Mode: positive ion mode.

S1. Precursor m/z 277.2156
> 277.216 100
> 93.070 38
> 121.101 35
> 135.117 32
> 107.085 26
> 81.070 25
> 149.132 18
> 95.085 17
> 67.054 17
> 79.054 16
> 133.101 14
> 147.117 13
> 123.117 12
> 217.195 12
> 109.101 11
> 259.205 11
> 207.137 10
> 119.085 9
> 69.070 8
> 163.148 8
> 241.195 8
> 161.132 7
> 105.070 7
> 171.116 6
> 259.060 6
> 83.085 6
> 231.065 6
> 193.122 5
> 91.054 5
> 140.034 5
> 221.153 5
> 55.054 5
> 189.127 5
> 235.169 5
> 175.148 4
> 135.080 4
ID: Ion formula C18H29O2+; adduct and structure open. May be an in-source fragment. Confidence 1.00. Retention 369 s.
Fragment ions: m/z 277.216 precursor; m/z 259.205 C18H27O+ (H2O lost); m/z 241.195 C18H25+ (2 H2O lost); m/z 235.169 C15H23O2+ (C3H6 lost); m/z 221.153 C14H21O2+ (C4H8 lost); m/z 217.195 C16H25+ (C2H4O2 lost); m/z 207.137 C13H19O2+ (C5H10 lost); m/z 193.122 C12H17O2+ (C6H12 lost); m/z 189.127 C13H17O+ (C5H12O lost); m/z 175.148 C13H19+ (C5H10O2 lost); m/z 163.148 C12H19+ (C6H10O2 lost); m/z 161.132 C12H17+ (C6H12O2 lost); m/z 149.132 C11H17+ (C7H12O2 lost); m/z 147.117 C11H15+ (C7H14O2 lost); m/z 135.117 C10H15+ (C8H14O2 lost); m/z 135.080 C9H11O+ (C9H18O lost); m/z 133.101 C10H13+ (C8H16O2 lost); m/z 123.117 C9H15+ (C9H14O2 lost); m/z 119.085 C9H11+ (C9H18O2 lost); m/z 109.101 C8H13+ (C10H16O2 lost); m/z 107.085 C8H11+ (C10H18O2 lost); m/z 105.070 C8H9+ (C10H20O2 lost); m/z 95.085 C7H11+ (C11H18O2 lost); m/z 93.070 C7H9+ (C11H20O2 lost); m/z 91.054 C7H7+ (C11H22O2 lost); m/z 83.085 C6H11+ (C12H18O2 lost); m/z 81.070 C6H9+ (C12H20O2 lost); m/z 79.054 C6H7+ (C12H22O2 lost); m/z 69.070 C5H9+; m/z 67.054 C5H7+; m/z 55.054 C4H7+

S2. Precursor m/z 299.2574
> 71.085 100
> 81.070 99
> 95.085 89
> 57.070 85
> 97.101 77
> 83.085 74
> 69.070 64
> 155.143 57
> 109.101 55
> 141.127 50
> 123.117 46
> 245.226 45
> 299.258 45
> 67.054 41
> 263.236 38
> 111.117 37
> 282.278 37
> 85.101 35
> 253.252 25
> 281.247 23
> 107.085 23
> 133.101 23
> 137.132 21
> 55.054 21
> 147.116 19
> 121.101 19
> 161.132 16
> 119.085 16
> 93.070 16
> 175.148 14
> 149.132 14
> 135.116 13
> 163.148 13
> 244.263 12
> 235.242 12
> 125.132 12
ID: Likely formula C18H34O3 ([M+H]+, ion C18H35O3+). Likely class: Fatty Acyls. Confidence 0.84. Retention 369 s.
Fragment ions: m/z 299.258 precursor; m/z 281.247 C18H33O2+ (H2O lost); m/z 263.236 C18H31O+ (2 H2O lost); m/z 253.252 C17H33O+ (CH2O2 lost); m/z 245.226 C18H29+ (3 H2O lost); m/z 235.242 C17H31+ (CH2O2 + H2O lost); m/z 163.148 C12H19+ (C6H16O3 lost); m/z 161.132 C12H17+ (C6H18O3 lost); m/z 155.143 C10H19O+ (C8H16O2 lost); m/z 149.132 C11H17+ (C7H18O3 lost); m/z 147.116 C11H15+ (C7H20O3 lost); m/z 141.127 C9H17O+ (C9H18O2 lost); m/z 137.132 C10H17+ (C8H18O3 lost); m/z 135.116 C10H15+ (C8H20O3 lost); m/z 133.101 C10H13+ (C8H22O3 lost); m/z 125.132 C9H17+ (C9H18O3 lost); m/z 123.117 C9H15+ (C9H20O3 lost); m/z 119.085 C9H11+ (C9H24O3 lost); m/z 111.117 C8H15+ (C10H20O3 lost); m/z 109.101 C8H13+ (C10H22O3 lost); m/z 107.085 C8H11+ (C10H24O3 lost); m/z 97.101 C7H13+; m/z 95.085 C7H11+; m/z 93.070 C7H9+; m/z 85.101 C6H13+; m/z 83.085 C6H11+; m/z 81.070 C6H9+; m/z 71.085 C5H11+; m/z 69.070 C5H9+; m/z 67.054 C5H7+; m/z 57.070 C4H9+; m/z 55.054 C4H7+
Possible structures for C18H34O3 [M+H]+ (probability): 9-Oxooctadecanoic acid, CCCCCCCCCC(=O)CCCCCCCC(=O)O: 46%; 10-Oxooctadecanoic acid, CCCCCCCCC(=O)CCCCCCCCC(=O)O: 5%; FA 18:1+1O, CCCCCCCCC1OC1CCCCCCCC(=O)O: 4%; none of these: 45%

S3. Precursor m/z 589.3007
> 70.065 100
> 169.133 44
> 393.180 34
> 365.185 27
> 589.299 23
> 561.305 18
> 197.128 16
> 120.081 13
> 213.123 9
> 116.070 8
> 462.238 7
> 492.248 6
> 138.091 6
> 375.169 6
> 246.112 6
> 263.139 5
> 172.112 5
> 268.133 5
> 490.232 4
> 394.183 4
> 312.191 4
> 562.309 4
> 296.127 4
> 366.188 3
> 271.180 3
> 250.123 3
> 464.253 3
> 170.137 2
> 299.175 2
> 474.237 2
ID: Likely formula C33H40N4O6 ([M+H]+, ion C33H41N4O6+). Likely class: Peptidomimetics. Confidence 1.00. Retention 371 s.
Fragment ions: m/z 589.299 precursor; m/z 561.305 C32H41N4O5+ (CO lost); m/z 492.248 C28H34N3O5+ (C5H7NO lost); m/z 490.232 C28H32N3O5+ (C5H9NO lost); m/z 462.238 C27H32N3O4+ (C6H9NO2 lost); m/z 393.180 C23H25N2O4+ (C10H16N2O2 lost); m/z 375.169 C23H23N2O3+; m/z 365.185 C22H25N2O3+; m/z 312.191 C15H26N3O4+; m/z 268.133 C17H18NO2+; m/z 263.139 C14H19N2O3+; m/z 246.112 C14H16NO3+; m/z 213.123 C10H17N2O3+; m/z 197.128 C10H17N2O2+; m/z 172.112 C12H14N+; m/z 169.133 C9H17N2O+; m/z 138.091 C8H12NO+; m/z 120.081 C8H10N+; m/z 116.070 C5H10NO2+; m/z 70.065 C4H8N+
Possible structures for C33H40N4O6 [M+H]+ (probability): CC(C)C1NC(=O)C2CCCN2C(=O)C(Cc2ccccc2)NC(=O)C(Cc2ccccc2)OC(=O)C2CCCN2C1=O (in silico): 21%; none of these: 79%

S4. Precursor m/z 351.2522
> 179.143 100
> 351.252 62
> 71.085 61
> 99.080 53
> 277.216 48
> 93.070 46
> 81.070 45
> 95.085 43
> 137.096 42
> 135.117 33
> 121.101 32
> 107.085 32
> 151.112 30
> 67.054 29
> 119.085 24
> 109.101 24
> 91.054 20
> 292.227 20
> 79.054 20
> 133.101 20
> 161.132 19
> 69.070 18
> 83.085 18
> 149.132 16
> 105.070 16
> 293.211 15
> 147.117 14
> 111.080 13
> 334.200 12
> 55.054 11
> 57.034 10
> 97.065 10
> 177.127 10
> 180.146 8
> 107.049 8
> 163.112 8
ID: Ion formula C21H35O4+; adduct and structure open. Confidence 1.00. Retention 372 s.
Fragment ions: m/z 351.252 precursor; m/z 293.211 C18H29O3+ (C3H6O lost); m/z 277.216 C18H29O2+ (C3H6O2 lost); m/z 179.143 C12H19O+ (C9H16O3 lost); m/z 177.127 C12H17O+ (C9H18O3 lost); m/z 163.112 C11H15O+ (C10H20O3 lost); m/z 161.132 C12H17+ (C9H18O4 lost); m/z 151.112 C10H15O+; m/z 149.132 C11H17+; m/z 147.117 C11H15+; m/z 137.096 C9H13O+; m/z 135.117 C10H15+; m/z 133.101 C10H13+; m/z 119.085 C9H11+; m/z 111.080 C7H11O+; m/z 109.101 C8H13+; m/z 107.085 C8H11+; m/z 107.049 C7H7O+; m/z 105.070 C8H9+; m/z 99.080 C6H11O+; m/z 97.065 C6H9O+; m/z 95.085 C7H11+; m/z 93.070 C7H9+; m/z 91.054 C7H7+; m/z 83.085 C6H11+; m/z 81.070 C6H9+; m/z 79.054 C6H7+; m/z 71.085 C5H11+; m/z 69.070 C5H9+; m/z 67.054 C5H7+; m/z 57.034 C3H5O+; m/z 55.054 C4H7+

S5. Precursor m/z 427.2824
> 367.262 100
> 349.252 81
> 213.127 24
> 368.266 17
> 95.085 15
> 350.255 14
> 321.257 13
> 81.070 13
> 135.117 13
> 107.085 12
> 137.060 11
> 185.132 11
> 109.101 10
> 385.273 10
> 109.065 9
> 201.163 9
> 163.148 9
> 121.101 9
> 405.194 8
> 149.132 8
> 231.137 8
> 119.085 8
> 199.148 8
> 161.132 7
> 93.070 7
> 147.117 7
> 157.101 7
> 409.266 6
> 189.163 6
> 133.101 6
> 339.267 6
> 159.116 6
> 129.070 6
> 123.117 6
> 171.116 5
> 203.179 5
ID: Ion formula C27H39O4+; adduct and structure open. Confidence 0.99. Retention 374 s.
Fragment ions: m/z 385.273 C25H37O3+ (C2H2O lost); m/z 367.262 C25H35O2+ (C2H4O2 lost); m/z 349.252 C25H33O+ (C2H6O3 lost); m/z 339.267 C24H35O+ (C3H4O3 lost); m/z 321.257 C24H33+ (C3H6O4 lost); m/z 231.137 C15H19O2+ (C12H20O2 lost); m/z 213.127 C15H17O+; m/z 203.179 C15H23+; m/z 201.163 C15H21+; m/z 199.148 C15H19+; m/z 189.163 C14H21+; m/z 185.132 C14H17+; m/z 171.116 C13H15+; m/z 163.148 C12H19+; m/z 161.132 C12H17+; m/z 159.116 C12H15+; m/z 157.101 C12H13+; m/z 149.132 C11H17+; m/z 147.117 C11H15+; m/z 137.060 C8H9O2+; m/z 135.117 C10H15+; m/z 133.101 C10H13+; m/z 129.070 C10H9+; m/z 123.117 C9H15+; m/z 119.085 C9H11+; m/z 109.101 C8H13+; m/z 109.065 C7H9O+; m/z 107.085 C8H11+; m/z 95.085 C7H11+; m/z 93.070 C7H9+; m/z 81.070 C6H9+

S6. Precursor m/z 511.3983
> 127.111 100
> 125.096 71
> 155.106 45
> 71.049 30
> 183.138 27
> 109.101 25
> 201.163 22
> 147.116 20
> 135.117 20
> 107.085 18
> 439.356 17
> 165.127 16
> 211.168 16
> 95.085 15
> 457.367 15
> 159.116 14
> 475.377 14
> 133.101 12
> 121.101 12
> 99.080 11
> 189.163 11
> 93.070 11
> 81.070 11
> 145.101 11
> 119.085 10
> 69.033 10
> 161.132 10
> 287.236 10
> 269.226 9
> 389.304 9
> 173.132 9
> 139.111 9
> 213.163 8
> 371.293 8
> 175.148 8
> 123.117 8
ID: Likely formula C30H54O6 ([M+H]+, ion C30H55O6+). Likely class: Prenol lipids. Confidence 0.93. Retention 375 s.
Fragment ions: m/z 475.377 C30H51O4+ (2 H2O lost); m/z 457.367 C30H49O3+ (3 H2O lost); m/z 439.356 C30H47O2+ (H8O4 lost); m/z 269.226 C20H29+; m/z 213.163 C16H21+; m/z 211.168 C13H23O2+; m/z 201.163 C15H21+; m/z 189.163 C14H21+; m/z 183.138 C11H19O2+; m/z 175.148 C13H19+; m/z 173.132 C13H17+; m/z 165.127 C11H17O+; m/z 161.132 C12H17+; m/z 159.116 C12H15+; m/z 155.106 C9H15O2+; m/z 147.116 C11H15+; m/z 145.101 C11H13+; m/z 139.111 C9H15O+; m/z 135.117 C10H15+; m/z 133.101 C10H13+; m/z 127.111 C8H15O+; m/z 125.096 C8H13O+; m/z 123.117 C9H15+; m/z 119.085 C9H11+; m/z 109.101 C8H13+; m/z 107.085 C8H11+; m/z 99.080 C6H11O+; m/z 95.085 C7H11+; m/z 93.070 C7H9+; m/z 81.070 C6H9+; m/z 71.049 C4H7O+; m/z 69.033 C4H5O+

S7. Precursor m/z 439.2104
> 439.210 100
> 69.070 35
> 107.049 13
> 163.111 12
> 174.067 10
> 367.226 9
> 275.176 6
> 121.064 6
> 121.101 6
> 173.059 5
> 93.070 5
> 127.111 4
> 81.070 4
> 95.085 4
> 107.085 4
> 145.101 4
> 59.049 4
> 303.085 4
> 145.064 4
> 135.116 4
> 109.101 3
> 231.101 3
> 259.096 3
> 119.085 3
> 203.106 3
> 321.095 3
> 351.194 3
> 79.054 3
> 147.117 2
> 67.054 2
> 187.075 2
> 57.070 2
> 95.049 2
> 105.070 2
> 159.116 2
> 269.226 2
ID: Ion formula C26H31O6+; adduct and structure open. Confidence 0.97. Retention 376 s.
Fragment ions: m/z 439.210 precursor; m/z 367.226 C24H31O3+ (C2O3 lost); m/z 351.194 C23H27O3+ (C3H4O3 lost); m/z 303.085 C16H15O6+ (C10H16 lost); m/z 259.096 C15H15O4+ (C11H16O2 lost); m/z 231.101 C14H15O3+; m/z 203.106 C13H15O2+; m/z 187.075 C12H11O2+; m/z 174.067 C11H10O2+•; m/z 173.059 C11H9O2+; m/z 163.111 C11H15O+; m/z 159.116 C12H15+; m/z 147.117 C11H15+; m/z 145.101 C11H13+; m/z 145.064 C10H9O+; m/z 135.116 C10H15+; m/z 127.111 C8H15O+; m/z 121.064 C8H9O+; m/z 119.085 C9H11+; m/z 109.101 C8H13+; m/z 107.085 C8H11+; m/z 107.049 C7H7O+; m/z 105.070 C8H9+; m/z 95.085 C7H11+; m/z 95.049 C6H7O+; m/z 93.070 C7H9+; m/z 81.070 C6H9+; m/z 79.054 C6H7+; m/z 69.070 C5H9+; m/z 67.054 C5H7+; m/z 59.049 C3H7O+; m/z 57.070 C4H9+

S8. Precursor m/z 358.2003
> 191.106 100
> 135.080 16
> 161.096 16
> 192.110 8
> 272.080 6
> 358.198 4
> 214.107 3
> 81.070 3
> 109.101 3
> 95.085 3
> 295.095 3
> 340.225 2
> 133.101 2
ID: [M+NH4]+ of C21H24O4: Bisphenol A diglycidyl ether, CC(C)(c1ccc(OCC2CO2)cc1)c1ccc(OCC2CO2)cc1, or an isomer much like it. Likely class: Benzene and substituted derivatives. Confidence 0.93. Retention 376 s.
Fragment ions: m/z 358.198 precursor; m/z 191.106 C12H15O2+ (C9H13NO2 lost); m/z 161.096 C11H13O+ (C10H15NO3 lost); m/z 135.080 C9H11O+
Possible structures for C21H24O4 [M+NH4]+ (probability): Bisphenol A diglycidyl ether, CC(C)(c1ccc(OCC2CO2)cc1)c1ccc(OCC2CO2)cc1: 48%; CC(C)(c1ccc(O)c(CC2CO2)c1)c1ccc(O)c(CC2CO2)c1: 7%; CC(C)(c1ccc(OCC2CO2)cc1)c1ccc(OC2COC2)cc1: 3%; none of these: 42%

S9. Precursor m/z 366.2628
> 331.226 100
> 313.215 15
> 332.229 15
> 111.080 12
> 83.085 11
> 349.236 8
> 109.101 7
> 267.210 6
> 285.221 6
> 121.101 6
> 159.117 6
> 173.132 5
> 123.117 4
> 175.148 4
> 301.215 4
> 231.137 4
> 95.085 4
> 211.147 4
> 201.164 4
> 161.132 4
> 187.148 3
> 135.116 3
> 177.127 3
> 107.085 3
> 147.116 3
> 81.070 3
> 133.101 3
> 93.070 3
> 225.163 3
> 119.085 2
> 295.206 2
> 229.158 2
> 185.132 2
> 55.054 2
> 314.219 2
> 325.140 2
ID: Likely formula C21H32O4 ([M+NH4]+, ion C21H36NO4+). Confidence 0.98. Retention 376 s.
Fragment ions: m/z 349.236 C21H33O4+ (NH3 lost); m/z 331.226 C21H31O3+ (H2O + NH3 lost); m/z 313.215 C21H29O2+ (2 H2O + NH3 lost); m/z 301.215 C20H29O2+ (CH7NO2 lost); m/z 285.221 C20H29O+ (CH7NO3 lost); m/z 267.210 C20H27+ (CH9NO4 lost); m/z 175.148 C13H19+ (C8H17NO4 lost); m/z 173.132 C13H17+ (C8H19NO4 lost); m/z 159.117 C12H15+; m/z 123.117 C9H15+; m/z 111.080 C7H11O+; m/z 109.101 C8H13+; m/z 83.085 C6H11+

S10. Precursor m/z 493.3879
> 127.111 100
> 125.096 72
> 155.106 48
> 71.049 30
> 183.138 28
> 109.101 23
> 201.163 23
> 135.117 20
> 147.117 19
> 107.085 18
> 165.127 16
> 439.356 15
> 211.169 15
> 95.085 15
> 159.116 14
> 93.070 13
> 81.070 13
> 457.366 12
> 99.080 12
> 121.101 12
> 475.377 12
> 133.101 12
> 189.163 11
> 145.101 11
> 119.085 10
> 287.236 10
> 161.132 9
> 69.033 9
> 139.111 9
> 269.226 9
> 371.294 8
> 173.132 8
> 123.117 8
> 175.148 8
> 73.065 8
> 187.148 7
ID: Likely formula C30H52O5 ([M+H]+, ion C30H53O5+). Likely class: Prenol lipids. Confidence 0.73. Retention 376 s.
Fragment ions: m/z 475.377 C30H51O4+ (H2O lost); m/z 457.366 C30H49O3+ (2 H2O lost); m/z 439.356 C30H47O2+ (3 H2O lost); m/z 287.236 C20H31O+; m/z 269.226 C20H29+; m/z 211.169 C13H23O2+; m/z 201.163 C15H21+; m/z 189.163 C14H21+; m/z 187.148 C14H19+; m/z 183.138 C11H19O2+; m/z 175.148 C13H19+; m/z 173.132 C13H17+; m/z 165.127 C11H17O+; m/z 161.132 C12H17+; m/z 159.116 C12H15+; m/z 155.106 C9H15O2+; m/z 147.117 C11H15+; m/z 145.101 C11H13+; m/z 139.111 C9H15O+; m/z 135.117 C10H15+; m/z 133.101 C10H13+; m/z 127.111 C8H15O+; m/z 125.096 C8H13O+; m/z 123.117 C9H15+; m/z 119.085 C9H11+; m/z 109.101 C8H13+; m/z 107.085 C8H11+; m/z 99.080 C6H11O+; m/z 95.085 C7H11+; m/z 93.070 C7H9+; m/z 81.070 C6H9+; m/z 73.065 C4H9O+; m/z 71.049 C4H7O+; m/z 69.033 C4H5O+

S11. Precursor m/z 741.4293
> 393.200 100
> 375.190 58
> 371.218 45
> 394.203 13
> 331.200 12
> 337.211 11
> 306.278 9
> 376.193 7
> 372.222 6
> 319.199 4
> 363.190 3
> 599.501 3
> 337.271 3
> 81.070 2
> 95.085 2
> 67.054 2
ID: Unknown. Retention 377 s.

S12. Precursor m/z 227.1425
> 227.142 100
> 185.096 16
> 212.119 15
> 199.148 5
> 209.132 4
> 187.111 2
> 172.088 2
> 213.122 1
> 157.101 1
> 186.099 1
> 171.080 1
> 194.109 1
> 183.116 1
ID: Ion formula C16H19O+; adduct and structure open. Confidence 1.00. Retention 377 s.
Fragment ions: m/z 227.142 precursor; m/z 212.119 C15H16O+•; m/z 209.132 C16H17+ (H2O lost); m/z 199.148 C15H19+ (CO lost); m/z 187.111 C13H15O+ (C3H4 lost); m/z 185.096 C13H13O+ (C3H6 lost); m/z 172.088 C12H12O+•; m/z 171.080 C12H11O+ (C4H8 lost); m/z 157.101 C12H13+ (C4H6O lost)

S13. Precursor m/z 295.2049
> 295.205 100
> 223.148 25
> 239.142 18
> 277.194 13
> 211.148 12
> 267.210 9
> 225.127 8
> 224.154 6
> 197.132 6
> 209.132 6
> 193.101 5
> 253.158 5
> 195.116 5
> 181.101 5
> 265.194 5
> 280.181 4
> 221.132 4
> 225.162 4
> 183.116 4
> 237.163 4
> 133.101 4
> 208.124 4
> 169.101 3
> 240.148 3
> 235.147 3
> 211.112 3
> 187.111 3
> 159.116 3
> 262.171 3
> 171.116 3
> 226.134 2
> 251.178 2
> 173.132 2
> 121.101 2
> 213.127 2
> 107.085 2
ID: Ion formula C21H27O+; adduct and structure open. Confidence 0.94. Retention 377 s.
Fragment ions: m/z 295.205 precursor; m/z 280.181 C20H24O+•; m/z 277.194 C21H25+ (H2O lost); m/z 267.210 C20H27+ (CO lost); m/z 265.194 C20H25+ (CH2O lost); m/z 262.171 C20H22+•; m/z 253.158 C18H21O+ (C3H6 lost); m/z 251.178 C19H23+ (C2H4O lost); m/z 239.142 C17H19O+ (C4H8 lost); m/z 237.163 C18H21+ (C3H6O lost); m/z 235.147 C18H19+ (C3H8O lost); m/z 225.127 C16H17O+ (C5H10 lost); m/z 223.148 C17H19+ (C4H8O lost); m/z 221.132 C17H17+ (C4H10O lost); m/z 213.127 C15H17O+ (C6H10 lost); m/z 211.148 C16H19+ (C5H8O lost); m/z 209.132 C16H17+ (C5H10O lost); m/z 208.124 C16H16+•; m/z 197.132 C15H17+ (C6H10O lost); m/z 195.116 C15H15+ (C6H12O lost); m/z 193.101 C15H13+ (C6H14O lost); m/z 187.111 C13H15O+ (C8H12 lost); m/z 183.116 C14H15+ (C7H12O lost); m/z 181.101 C14H13+ (C7H14O lost); m/z 173.132 C13H17+ (C8H10O lost); m/z 171.116 C13H15+ (C8H12O lost); m/z 169.101 C13H13+ (C8H14O lost); m/z 159.116 C12H15+ (C9H12O lost); m/z 133.101 C10H13+ (C11H14O lost); m/z 107.085 C8H11+ (C13H16O lost)

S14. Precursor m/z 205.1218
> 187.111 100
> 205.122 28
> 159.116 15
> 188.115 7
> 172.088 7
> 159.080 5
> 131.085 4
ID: Likely formula C13H16O2 ([M+H]+, ion C13H17O2+). Confidence 0.82. Retention 377 s.
Fragment ions: m/z 205.122 precursor; m/z 187.111 C13H15O+ (H2O lost); m/z 159.116 C12H15+ (CH2O2 lost); m/z 159.080 C11H11O+ (C2H6O lost)

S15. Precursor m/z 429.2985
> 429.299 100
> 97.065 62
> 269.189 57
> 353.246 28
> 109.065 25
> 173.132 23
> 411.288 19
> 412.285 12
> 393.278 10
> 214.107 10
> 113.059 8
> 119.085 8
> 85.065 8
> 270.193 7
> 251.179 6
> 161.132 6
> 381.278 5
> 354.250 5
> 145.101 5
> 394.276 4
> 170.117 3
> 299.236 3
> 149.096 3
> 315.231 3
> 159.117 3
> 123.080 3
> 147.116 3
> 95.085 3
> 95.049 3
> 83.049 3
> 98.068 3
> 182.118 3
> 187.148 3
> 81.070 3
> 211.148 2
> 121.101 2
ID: Ion formula C27H41O4+; adduct and structure open. Likely class: Steroids and steroid derivatives. Confidence 1.00. Retention 378 s.
Fragment ions: m/z 429.299 precursor; m/z 411.288 C27H39O3+ (H2O lost); m/z 393.278 C27H37O2+ (2 H2O lost); m/z 381.278 C26H37O2+ (CH4O2 lost); m/z 353.246 C24H33O2+ (C3H8O2 lost); m/z 315.231 C21H31O2+ (C6H10O2 lost); m/z 299.236 C21H31O+ (C6H10O3 lost); m/z 269.189 C19H25O+ (C8H16O3 lost); m/z 251.179 C19H23+ (C8H18O4 lost); m/z 187.148 C14H19+; m/z 173.132 C13H17+; m/z 161.132 C12H17+; m/z 159.117 C12H15+; m/z 149.096 C10H13O+; m/z 147.116 C11H15+; m/z 145.101 C11H13+; m/z 123.080 C8H11O+; m/z 119.085 C9H11+; m/z 113.059 C6H9O2+; m/z 109.065 C7H9O+; m/z 97.065 C6H9O+; m/z 95.085 C7H11+; m/z 95.049 C6H7O+; m/z 85.065 C5H9O+; m/z 83.049 C5H7O+; m/z 81.070 C6H9+

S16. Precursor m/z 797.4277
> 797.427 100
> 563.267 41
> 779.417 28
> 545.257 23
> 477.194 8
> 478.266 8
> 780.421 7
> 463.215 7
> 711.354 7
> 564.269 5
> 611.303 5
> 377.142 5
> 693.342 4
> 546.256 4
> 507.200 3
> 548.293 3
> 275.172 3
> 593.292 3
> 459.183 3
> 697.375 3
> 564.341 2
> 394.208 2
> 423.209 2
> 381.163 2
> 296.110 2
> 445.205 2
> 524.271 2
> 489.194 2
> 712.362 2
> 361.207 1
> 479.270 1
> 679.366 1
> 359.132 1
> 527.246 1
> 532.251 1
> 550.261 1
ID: Unknown. Retention 378 s.

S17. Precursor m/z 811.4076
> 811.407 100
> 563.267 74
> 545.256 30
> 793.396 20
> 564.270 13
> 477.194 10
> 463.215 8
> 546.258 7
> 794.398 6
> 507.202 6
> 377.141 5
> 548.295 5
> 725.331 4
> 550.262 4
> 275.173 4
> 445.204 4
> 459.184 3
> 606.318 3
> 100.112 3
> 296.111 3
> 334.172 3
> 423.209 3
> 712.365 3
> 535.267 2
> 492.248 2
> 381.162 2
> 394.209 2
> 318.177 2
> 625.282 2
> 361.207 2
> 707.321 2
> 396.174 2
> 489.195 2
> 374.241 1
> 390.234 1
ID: Unknown. Retention 380 s.

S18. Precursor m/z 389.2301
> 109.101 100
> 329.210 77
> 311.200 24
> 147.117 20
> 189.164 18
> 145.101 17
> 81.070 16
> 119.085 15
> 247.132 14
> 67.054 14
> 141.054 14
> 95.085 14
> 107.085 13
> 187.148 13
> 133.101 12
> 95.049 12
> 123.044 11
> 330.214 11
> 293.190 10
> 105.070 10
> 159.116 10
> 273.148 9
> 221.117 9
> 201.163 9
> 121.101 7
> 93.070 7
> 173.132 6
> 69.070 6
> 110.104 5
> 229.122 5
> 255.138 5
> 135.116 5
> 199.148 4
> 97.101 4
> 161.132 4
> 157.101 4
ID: Likely formula C23H32O5 ([M+H]+, ion C23H33O5+). Likely class: Prenol lipids. Confidence 0.89. Retention 381 s.
Fragment ions: m/z 329.210 C21H29O3+ (C2H4O2 lost); m/z 311.200 C21H27O2+ (C2H6O3 lost); m/z 293.190 C21H25O+ (C2H8O4 lost); m/z 273.148 C17H21O3+ (C6H12O2 lost); m/z 255.138 C17H19O2+ (C6H14O3 lost); m/z 247.132 C15H19O3+ (C8H14O2 lost); m/z 229.122 C15H17O2+ (C8H16O3 lost); m/z 221.117 C13H17O3+ (C10H16O2 lost); m/z 201.163 C15H21+ (C8H12O5 lost); m/z 199.148 C15H19+ (C8H14O5 lost); m/z 189.164 C14H21+; m/z 187.148 C14H19+; m/z 173.132 C13H17+; m/z 161.132 C12H17+; m/z 159.116 C12H15+; m/z 147.117 C11H15+; m/z 145.101 C11H13+; m/z 141.054 C7H9O3+; m/z 135.116 C10H15+; m/z 133.101 C10H13+; m/z 123.044 C7H7O2+; m/z 119.085 C9H11+; m/z 109.101 C8H13+; m/z 107.085 C8H11+; m/z 105.070 C8H9+; m/z 97.101 C7H13+; m/z 95.085 C7H11+; m/z 95.049 C6H7O+; m/z 93.070 C7H9+; m/z 81.070 C6H9+; m/z 69.070 C5H9+; m/z 67.054 C5H7+
Possible structures for C23H32O5 [M+H]+ (probability): Tricycloalternarene b, CC(=O)OCC(C)=CCCC(C)C1=CCC2(C)OC3=C(CC12)C(=O)C(O)CC3: 11%; CC(=O)OC(C)(C)C=CCC(C)C1=CCC2(C)OC3=C(CC12)C(=O)C(O)CC3 (in silico): 4%; CC(=O)OCC(C)=CCCC(C)C1=CCC2(C)OC3=C(CC12)C(=O)CCC3O (in silico): 4%; none of these: 81%

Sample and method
Organism: Alternaria
Instrument: Q Exactive
Time: 3 weeks
Extract: ethyl acetate
Material: fungal culture extract
Method: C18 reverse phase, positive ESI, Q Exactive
Project: Chemical and Genetic Fungal Diversity
